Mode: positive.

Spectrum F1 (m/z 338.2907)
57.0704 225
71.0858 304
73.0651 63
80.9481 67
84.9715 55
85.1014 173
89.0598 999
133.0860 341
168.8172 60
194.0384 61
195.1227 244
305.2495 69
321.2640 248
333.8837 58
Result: Ion C17H40NO5+, likely [M+NH4]+ of C17H36O5; structure open. Likely class: Organooxygen compounds. tR 291 s.
Peaks: m/z 57.0704 C4H9+; m/z 71.0858 C5H11+; m/z 73.0651 C4H9O+; m/z 85.1014 C6H13+; m/z 195.1227 C8H19O5+; m/z 321.2640 C17H37O5+
Structure candidates for C17H36O5 [M+NH4]+, most likely first: 2-[2-[2-(2-nonoxyethoxy)ethoxy]ethoxy]ethanol, CCCCCCCCCOCCOCCOCCOCCO (0.29); 2-[2-[2-[2-(7-methyloctoxy)ethoxy]ethoxy]ethoxy]ethanol, CC(C)CCCCCCOCCOCCOCCOCCO (0.18); 2-[2-[2-[2-(6-methyloctoxy)ethoxy]ethoxy]ethoxy]ethanol, CCC(C)CCCCCOCCOCCOCCOCCO (0.09); something else (0.44)

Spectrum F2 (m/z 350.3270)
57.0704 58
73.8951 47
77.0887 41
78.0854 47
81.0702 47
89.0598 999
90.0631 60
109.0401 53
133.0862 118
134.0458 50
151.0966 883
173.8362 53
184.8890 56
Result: Ion C19H44NO4+, likely [M+NH4]+ of C19H40O4; structure open. Likely class: Organooxygen compounds. tR 391 s.
Peaks: m/z 57.0704 C4H9+; m/z 81.0702 C6H9+; m/z 151.0966 C6H15O4+
Structure candidates for C19H40O4 [M+NH4]+, most likely first: 2-[2-(2-tridecoxyethoxy)ethoxy]ethanol, CCCCCCCCCCCCCOCCOCCOCCO (0.50); 2-[2-(2-tridecan-2-yloxyethoxy)ethoxy]ethanol, CCCCCCCCCCCC(C)OCCOCCOCCO (0.09); something else (0.41)

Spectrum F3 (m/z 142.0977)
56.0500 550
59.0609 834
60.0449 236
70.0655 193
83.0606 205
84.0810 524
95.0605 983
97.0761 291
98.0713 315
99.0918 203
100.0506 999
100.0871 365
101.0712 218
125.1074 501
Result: Composition C6H12N3O+; not identified further. tR 451 s.
Peaks: m/z 56.0500 C3H6N+; m/z 59.0609 C2H7N2+; m/z 60.0449 C2H6NO+; m/z 70.0655 C4H8N+; m/z 83.0606 C4H7N2+; m/z 84.0810 C5H10N+; m/z 95.0605 C5H7N2+; m/z 97.0761 C5H9N2+; m/z 98.0713 C4H8N3+; m/z 99.0918 C5H11N2+; m/z 100.0506 C3H6N3O+; m/z 100.0871 C4H10N3+; m/z 101.0712 C4H9N2O+

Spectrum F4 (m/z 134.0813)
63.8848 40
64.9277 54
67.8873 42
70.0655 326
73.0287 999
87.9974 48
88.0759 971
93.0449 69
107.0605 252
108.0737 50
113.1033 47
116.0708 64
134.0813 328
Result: Ion C5H12NO3+, likely [M+H]+ of C5H11NO3; structure open. Likely class: Carboxylic acids and derivatives. tR 489 s.
Peaks: m/z 70.0655 C4H8N+; m/z 73.0287 C3H5O2+; m/z 88.0759 C4H10NO+; m/z 116.0708 C5H10NO2+; m/z 134.0813 C5H12NO3+ precursor

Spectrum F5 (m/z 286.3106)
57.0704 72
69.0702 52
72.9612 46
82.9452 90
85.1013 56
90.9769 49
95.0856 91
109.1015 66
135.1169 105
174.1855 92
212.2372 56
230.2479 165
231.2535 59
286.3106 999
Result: Composition C18H40NO+; not identified further. tR 273 s.
Peaks: m/z 57.0704 C4H9+; m/z 69.0702 C5H9+; m/z 85.1013 C6H13+; m/z 95.0856 C7H11+; m/z 109.1015 C8H13+; m/z 174.1855 C10H24NO+; m/z 212.2372 C14H30N+; m/z 230.2479 C14H32NO+; m/z 286.3106 C18H40NO+ precursor

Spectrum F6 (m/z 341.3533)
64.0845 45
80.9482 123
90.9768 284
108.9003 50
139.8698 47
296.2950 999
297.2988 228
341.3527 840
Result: Ion C21H45N2O+, likely [M+H]+ of C21H44N2O; structure open. tR 298 s.
Peaks: m/z 296.2950 C19H38NO+; m/z 341.3527 C21H45N2O+ precursor
Structure candidates for C21H44N2O [M+H]+, most likely first: N-[3-(dimethylamino)propyl]hexadecanamide, CCCCCCCCCCCCCCCC(=O)NCCCN(C)C (0.45); N-[2-(dimethylamino)ethyl]heptadecanamide, CCCCCCCCCCCCCCCCC(=O)NCCN(C)C (0.08); something else (0.47)

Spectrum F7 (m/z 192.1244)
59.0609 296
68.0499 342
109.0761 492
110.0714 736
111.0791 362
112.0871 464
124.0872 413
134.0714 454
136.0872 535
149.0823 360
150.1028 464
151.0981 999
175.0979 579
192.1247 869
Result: Composition C9H14N5+; not identified further. tR 465 s.
Peaks: m/z 59.0609 C2H7N2+; m/z 68.0499 C4H6N+; m/z 109.0761 C6H9N2+; m/z 110.0714 C5H8N3+; m/z 112.0871 C5H10N3+; m/z 124.0872 C6H10N3+; m/z 134.0714 C7H8N3+; m/z 136.0872 C7H10N3+; m/z 149.0823 C7H9N4+; m/z 150.1028 C8H12N3+; m/z 151.0981 C7H11N4+; m/z 175.0979 C9H11N4+; m/z 192.1247 C9H14N5+ precursor

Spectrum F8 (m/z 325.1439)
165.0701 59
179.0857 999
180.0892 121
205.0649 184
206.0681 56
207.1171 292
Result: Ion C20H21O4+, likely [M+H]+ of C20H20O4; structure open. tR 314 s.
Peaks: m/z 165.0701 C13H9+; m/z 179.0857 C14H11+; m/z 205.0649 C15H9O+; m/z 207.1171 C16H15+
Structure candidates for C20H20O4 [M+H]+, most likely first: ethyl 9-(2-ethoxy-2-oxoethyl)fluorene-9-carboxylate, CCOC(=O)CC1(C(=O)OCC)c2ccccc2-c2ccccc21 (0.30); CCOC(=O)C1(C(=O)OCC)Cc2ccccc2-c2ccccc21 (in silico) (0.08); diethyl 2-(9H-fluoren-9-yl)propanedioate, CCOC(=O)C(C(=O)OCC)C1c2ccccc2-c2ccccc21 (0.07); something else (0.55)

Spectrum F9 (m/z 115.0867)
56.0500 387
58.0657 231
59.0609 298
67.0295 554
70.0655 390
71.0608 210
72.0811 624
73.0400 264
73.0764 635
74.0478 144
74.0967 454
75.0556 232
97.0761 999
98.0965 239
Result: Ion C5H11N2O+, likely [M+H]+ of C5H10N2O; structure open. tR 473 s.
Peaks: m/z 56.0500 C3H6N+; m/z 58.0657 C3H8N+; m/z 59.0609 C2H7N2+; m/z 67.0295 C3H3N2+; m/z 70.0655 C4H8N+; m/z 71.0608 C3H7N2+; m/z 72.0811 C4H10N+; m/z 73.0400 C2H5N2O+; m/z 73.0764 C3H9N2+; m/z 75.0556 C2H7N2O+; m/z 97.0761 C5H9N2+

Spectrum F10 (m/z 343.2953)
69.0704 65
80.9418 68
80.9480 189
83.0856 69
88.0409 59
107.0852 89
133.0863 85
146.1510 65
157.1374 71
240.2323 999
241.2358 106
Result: Composition C19H39N2O3+; not identified further. Likely class: Carboxylic acids and derivatives. tR 243 s.
Peaks: m/z 69.0704 C5H9+; m/z 83.0856 C6H11+; m/z 107.0852 C8H11+; m/z 240.2323 C15H30NO+

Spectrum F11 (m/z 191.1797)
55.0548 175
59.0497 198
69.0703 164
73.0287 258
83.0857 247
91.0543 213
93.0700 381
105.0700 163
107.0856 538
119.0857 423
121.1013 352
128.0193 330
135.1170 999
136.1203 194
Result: Composition C14H23+; not identified further. Possibly formed in the source. tR 276 s.
Peaks: m/z 55.0548 C4H7+; m/z 69.0703 C5H9+; m/z 83.0857 C6H11+; m/z 91.0543 C7H7+; m/z 93.0700 C7H9+; m/z 105.0700 C8H9+; m/z 107.0856 C8H11+; m/z 119.0857 C9H11+; m/z 121.1013 C9H13+; m/z 135.1170 C10H15+

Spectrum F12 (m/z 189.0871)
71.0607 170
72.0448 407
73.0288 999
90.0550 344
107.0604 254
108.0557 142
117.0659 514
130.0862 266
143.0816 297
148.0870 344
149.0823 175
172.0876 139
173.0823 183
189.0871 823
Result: Composition C7H13N2O4+; not identified further. Likely class: Carboxylic acids and derivatives. tR 487 s.
Peaks: m/z 71.0607 C3H7N2+; m/z 72.0448 C3H6NO+; m/z 73.0288 C3H5O2+; m/z 90.0550 C3H8NO2+; m/z 107.0604 C6H7N2+; m/z 117.0659 C4H9N2O2+; m/z 130.0862 C6H12NO2+; m/z 143.0816 C6H11N2O2+; m/z 189.0871 C7H13N2O4+ precursor

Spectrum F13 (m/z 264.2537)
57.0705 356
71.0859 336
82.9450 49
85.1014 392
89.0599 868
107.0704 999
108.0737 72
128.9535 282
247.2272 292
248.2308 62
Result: Ion C14H34NO3+, likely [M+NH4]+ of C14H30O3; structure open. Likely class: Organooxygen compounds. tR 311 s.
Peaks: m/z 57.0705 C4H9+; m/z 71.0859 C5H11+; m/z 85.1014 C6H13+; m/z 107.0704 C4H11O3+; m/z 247.2272 C14H31O3+
Structure candidates for C14H30O3 [M+NH4]+, most likely first: 2-(2-decoxyethoxy)ethanol, CCCCCCCCCCOCCOCCO (0.40); 2-[2-(8-methylnonoxy)ethoxy]ethanol, CC(C)CCCCCCCOCCOCCO (0.09); 2-[2-(7-methylnonoxy)ethoxy]ethanol, CCC(C)CCCCCCOCCOCCO (0.04); 2-[2-(3-methylnonoxy)ethoxy]ethanol, CCCCCCC(C)CCOCCOCCO (0.03); something else (0.44)

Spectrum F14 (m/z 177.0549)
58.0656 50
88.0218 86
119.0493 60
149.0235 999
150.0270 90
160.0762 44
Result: Composition C10H9O3+; not identified further. Possibly formed in the source. tR 254 s.
Peaks: m/z 119.0493 C8H7O+; m/z 149.0235 C8H5O3+

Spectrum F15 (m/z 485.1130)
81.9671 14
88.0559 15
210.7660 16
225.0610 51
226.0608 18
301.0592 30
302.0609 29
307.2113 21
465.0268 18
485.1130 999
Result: Composition C23H21F3N2NaO3S+; not identified further. This ion alone may not settle the call. tR 368 s.
Peaks: m/z 88.0559 C4H7FN+; m/z 225.0610 C9H9F3N2Na+; m/z 485.1130 C23H21F3N2NaO3S+ precursor

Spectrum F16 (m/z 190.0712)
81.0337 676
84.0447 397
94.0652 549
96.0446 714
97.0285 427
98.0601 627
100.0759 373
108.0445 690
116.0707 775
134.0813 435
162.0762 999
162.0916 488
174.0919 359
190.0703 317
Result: Composition C7H12NO5+; not identified further. tR 24 s.
Peaks: m/z 81.0337 C5H5O+; m/z 84.0447 C4H6NO+; m/z 94.0652 C6H8N+; m/z 96.0446 C5H6NO+; m/z 97.0285 C5H5O2+; m/z 98.0601 C5H8NO+; m/z 100.0759 C5H10NO+; m/z 108.0445 C6H6NO+; m/z 116.0707 C5H10NO2+; m/z 134.0813 C5H12NO3+; m/z 162.0762 C6H12NO4+; m/z 190.0703 C7H12NO5+ precursor
Structure candidates for C7H11NO5 [M+H]+, most likely first: 2,3,4,5,6-pentahydroxycyclohexane-1-carbonitrile, N#CC1C(O)C(O)C(O)C(O)C1O (0.20); 2-[(2R,3R,4S,5R)-3,4,5,6-tetrahydroxyoxan-2-yl]acetonitrile, N#CCC1OC(O)C(O)C(O)C1O (0.10); 3,4,5-trihydroxy-6-(hydroxymethyl)oxane-2-carbonitrile, N#CC1OC(CO)C(O)C(O)C1O (0.05); OCC1(O)C(O)C(O)C2OC=NC21 (0.04); something else (0.61)

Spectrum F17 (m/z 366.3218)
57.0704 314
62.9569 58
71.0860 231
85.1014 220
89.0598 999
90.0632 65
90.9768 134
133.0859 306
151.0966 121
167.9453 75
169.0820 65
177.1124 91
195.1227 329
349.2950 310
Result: Ion C19H44NO5+, likely [M+NH4]+ of C19H40O5; structure open. Likely class: Organooxygen compounds. tR 332 s.
Peaks: m/z 57.0704 C4H9+; m/z 71.0860 C5H11+; m/z 85.1014 C6H13+; m/z 151.0966 C6H15O4+; m/z 195.1227 C8H19O5+; m/z 349.2950 C19H41O5+
Structure candidates for C19H40O5 [M+NH4]+, most likely first: 2-[2-[2-(2-undecoxyethoxy)ethoxy]ethoxy]ethanol, CCCCCCCCCCCOCCOCCOCCOCCO (0.50); 2-[2-[2-[2-(9-methyldecoxy)ethoxy]ethoxy]ethoxy]ethanol, CC(C)CCCCCCCCOCCOCCOCCOCCO (0.04); something else (0.46)

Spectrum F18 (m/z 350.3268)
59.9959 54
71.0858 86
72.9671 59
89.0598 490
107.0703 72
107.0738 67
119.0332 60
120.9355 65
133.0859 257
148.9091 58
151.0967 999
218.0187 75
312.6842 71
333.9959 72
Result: Ion C19H44NO4+, likely [M+NH4]+ of C19H40O4; structure open. Likely class: Organooxygen compounds. tR 414 s.
Peaks: m/z 71.0858 C5H11+; m/z 107.0703 C4H11O3+; m/z 151.0967 C6H15O4+
Structure candidates for C19H40O4 [M+NH4]+, most likely first: 2-[2-(2-tridecoxyethoxy)ethoxy]ethanol, CCCCCCCCCCCCCOCCOCCOCCO (0.50); 2-[2-(2-tridecan-2-yloxyethoxy)ethoxy]ethanol, CCCCCCCCCCCC(C)OCCOCCOCCO (0.09); something else (0.41)

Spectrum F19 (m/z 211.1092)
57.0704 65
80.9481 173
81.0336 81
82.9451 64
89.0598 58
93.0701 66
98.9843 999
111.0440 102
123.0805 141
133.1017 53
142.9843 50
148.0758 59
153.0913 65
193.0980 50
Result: Ion C8H20O4P+, likely [M+H]+ of C8H19O4P; structure open. Likely class: Organic phosphoric acids and derivatives. tR 305 s.
Peaks: m/z 57.0704 C4H9+; m/z 81.0336 C5H5O+; m/z 93.0701 C7H9+; m/z 98.9843 H4O4P+; m/z 123.0805 C8H11O+
Structure candidates for C8H19O4P [M+H]+, most likely first: Di-n-butyl phosphate, CCCCOP(=O)(O)OCCCC (0.30); Octyl dihydrogen phosphate, CCCCCCCCOP(=O)(O)O (0.05); 2-Ethylhexyl dihydrogen phosphate, CCCCC(CC)COP(=O)(O)O (0.03); something else (0.62)

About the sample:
Instrument: Q Exactive
Sample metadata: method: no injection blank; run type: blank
Tags: Human milk, Breastmilk
Accession: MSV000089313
